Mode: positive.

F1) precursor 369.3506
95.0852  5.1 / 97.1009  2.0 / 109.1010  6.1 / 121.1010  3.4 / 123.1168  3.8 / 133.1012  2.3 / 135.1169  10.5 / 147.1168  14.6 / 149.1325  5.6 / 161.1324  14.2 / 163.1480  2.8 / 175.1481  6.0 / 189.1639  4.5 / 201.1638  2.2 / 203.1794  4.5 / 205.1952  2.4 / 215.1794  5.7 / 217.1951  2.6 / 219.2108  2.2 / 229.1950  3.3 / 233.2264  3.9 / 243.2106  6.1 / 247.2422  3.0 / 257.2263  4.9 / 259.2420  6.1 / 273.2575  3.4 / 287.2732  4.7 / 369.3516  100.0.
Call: Ion formula C27H45+; adduct and structure open. Class: Steroids and steroid derivatives. Eluted at 73.2 min.
Peak formulas, by exact mass: m/z 369.3516 C27H45+ precursor | m/z 287.2732 C21H35+ (C6H10 lost) | m/z 273.2575 C20H33+ (C7H12 lost) | m/z 259.2420 C19H31+ | m/z 257.2263 C19H29+ | m/z 247.2422 C18H31+ | m/z 243.2106 C18H27+ | m/z 233.2264 C17H29+ | m/z 229.1950 C17H25+ | m/z 219.2108 C16H27+ | m/z 217.1951 C16H25+ | m/z 215.1794 C16H23+ | m/z 205.1952 C15H25+ | m/z 203.1794 C15H23+ | m/z 201.1638 C15H21+ | m/z 189.1639 C14H21+ | m/z 175.1481 C13H19+ | m/z 163.1480 C12H19+ | m/z 161.1324 C12H17+ | m/z 149.1325 C11H17+ | m/z 147.1168 C11H15+ | m/z 135.1169 C10H15+ | m/z 133.1012 C10H13+ | m/z 123.1168 C9H15+ | m/z 121.1010 C9H13+ | m/z 109.1010 C8H13+ | m/z 97.1009 C7H13+ | m/z 95.0852 C7H11+

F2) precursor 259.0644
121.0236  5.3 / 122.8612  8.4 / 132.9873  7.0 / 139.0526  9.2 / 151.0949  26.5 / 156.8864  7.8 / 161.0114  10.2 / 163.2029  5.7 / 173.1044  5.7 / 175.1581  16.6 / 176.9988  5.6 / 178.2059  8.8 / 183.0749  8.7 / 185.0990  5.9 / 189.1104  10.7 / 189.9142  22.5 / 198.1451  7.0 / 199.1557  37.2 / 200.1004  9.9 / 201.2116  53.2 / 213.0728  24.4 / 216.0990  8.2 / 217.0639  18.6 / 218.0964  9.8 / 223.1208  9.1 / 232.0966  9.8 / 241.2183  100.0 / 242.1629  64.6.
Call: No annotation. Eluted at 75.7 min.

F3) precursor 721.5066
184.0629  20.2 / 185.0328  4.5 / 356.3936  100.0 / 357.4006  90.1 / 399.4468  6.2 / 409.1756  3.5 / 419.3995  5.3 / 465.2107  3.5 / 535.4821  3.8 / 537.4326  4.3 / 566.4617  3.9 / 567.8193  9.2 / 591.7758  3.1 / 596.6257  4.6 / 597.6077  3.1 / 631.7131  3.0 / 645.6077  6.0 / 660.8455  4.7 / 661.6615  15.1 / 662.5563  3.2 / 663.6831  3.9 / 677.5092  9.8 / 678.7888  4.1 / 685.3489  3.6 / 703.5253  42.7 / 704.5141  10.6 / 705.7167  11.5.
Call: Not annotated. Eluted at 76.0 min.

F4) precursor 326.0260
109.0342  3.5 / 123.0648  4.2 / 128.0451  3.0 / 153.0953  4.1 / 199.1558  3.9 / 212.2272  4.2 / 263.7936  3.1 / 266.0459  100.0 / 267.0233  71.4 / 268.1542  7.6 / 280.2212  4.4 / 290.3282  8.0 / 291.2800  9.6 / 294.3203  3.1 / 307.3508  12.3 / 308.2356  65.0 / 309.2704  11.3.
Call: No confident match or formula. Eluted at 76.5 min.

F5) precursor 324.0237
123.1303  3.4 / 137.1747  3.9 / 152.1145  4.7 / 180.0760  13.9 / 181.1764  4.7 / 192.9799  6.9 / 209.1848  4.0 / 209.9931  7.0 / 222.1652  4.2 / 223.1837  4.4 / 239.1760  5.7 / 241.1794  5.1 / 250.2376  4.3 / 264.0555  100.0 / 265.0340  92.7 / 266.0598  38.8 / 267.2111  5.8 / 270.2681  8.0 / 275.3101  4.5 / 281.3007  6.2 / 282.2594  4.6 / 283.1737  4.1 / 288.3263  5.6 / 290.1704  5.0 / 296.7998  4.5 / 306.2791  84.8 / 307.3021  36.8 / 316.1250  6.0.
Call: No annotation. Eluted at 77.7 min.

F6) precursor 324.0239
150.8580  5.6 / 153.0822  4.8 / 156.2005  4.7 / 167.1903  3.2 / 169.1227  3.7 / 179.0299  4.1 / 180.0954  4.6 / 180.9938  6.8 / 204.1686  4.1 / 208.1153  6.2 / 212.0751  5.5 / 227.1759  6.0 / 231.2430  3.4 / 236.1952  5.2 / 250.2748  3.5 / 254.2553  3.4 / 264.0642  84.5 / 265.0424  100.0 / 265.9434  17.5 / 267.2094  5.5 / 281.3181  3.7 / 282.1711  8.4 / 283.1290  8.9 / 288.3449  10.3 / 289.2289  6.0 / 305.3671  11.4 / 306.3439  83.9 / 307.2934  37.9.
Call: Not annotated. Eluted at 80.8 min.

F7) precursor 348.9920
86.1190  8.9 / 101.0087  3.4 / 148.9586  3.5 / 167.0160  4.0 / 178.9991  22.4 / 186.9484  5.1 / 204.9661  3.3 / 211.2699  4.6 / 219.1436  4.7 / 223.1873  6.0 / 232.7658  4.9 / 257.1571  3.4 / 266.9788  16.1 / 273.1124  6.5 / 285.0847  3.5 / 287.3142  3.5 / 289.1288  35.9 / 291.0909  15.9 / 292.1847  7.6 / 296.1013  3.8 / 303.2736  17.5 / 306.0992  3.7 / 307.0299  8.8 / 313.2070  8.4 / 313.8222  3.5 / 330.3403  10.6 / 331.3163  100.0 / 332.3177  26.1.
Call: Unassigned. Eluted at 81.3 min.

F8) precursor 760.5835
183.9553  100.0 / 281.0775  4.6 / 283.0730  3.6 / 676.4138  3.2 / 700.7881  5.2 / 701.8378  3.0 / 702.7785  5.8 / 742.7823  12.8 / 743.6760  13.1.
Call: Ion formula C42H83NO8P+; adduct and structure open. Class: Glycerophospholipids. Eluted at 81.4 min.
Peak formulas, by exact mass: m/z 281.0775 C10H18O7P+

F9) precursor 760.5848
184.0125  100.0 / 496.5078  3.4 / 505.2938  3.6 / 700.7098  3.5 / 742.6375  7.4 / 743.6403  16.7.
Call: Ion formula C42H83NO8P+; adduct and structure open. Class: Glycerophospholipids. Eluted at 82.5 min.

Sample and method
Organism: Homo sapiens
Instrument: LTQ Orbitrap Velos
Treatment: MERS-CoV expressing RFP infection
Material: Calu-3 2B4 cells
Method: lipidomics, positive mode
Time: 7 hours
Study: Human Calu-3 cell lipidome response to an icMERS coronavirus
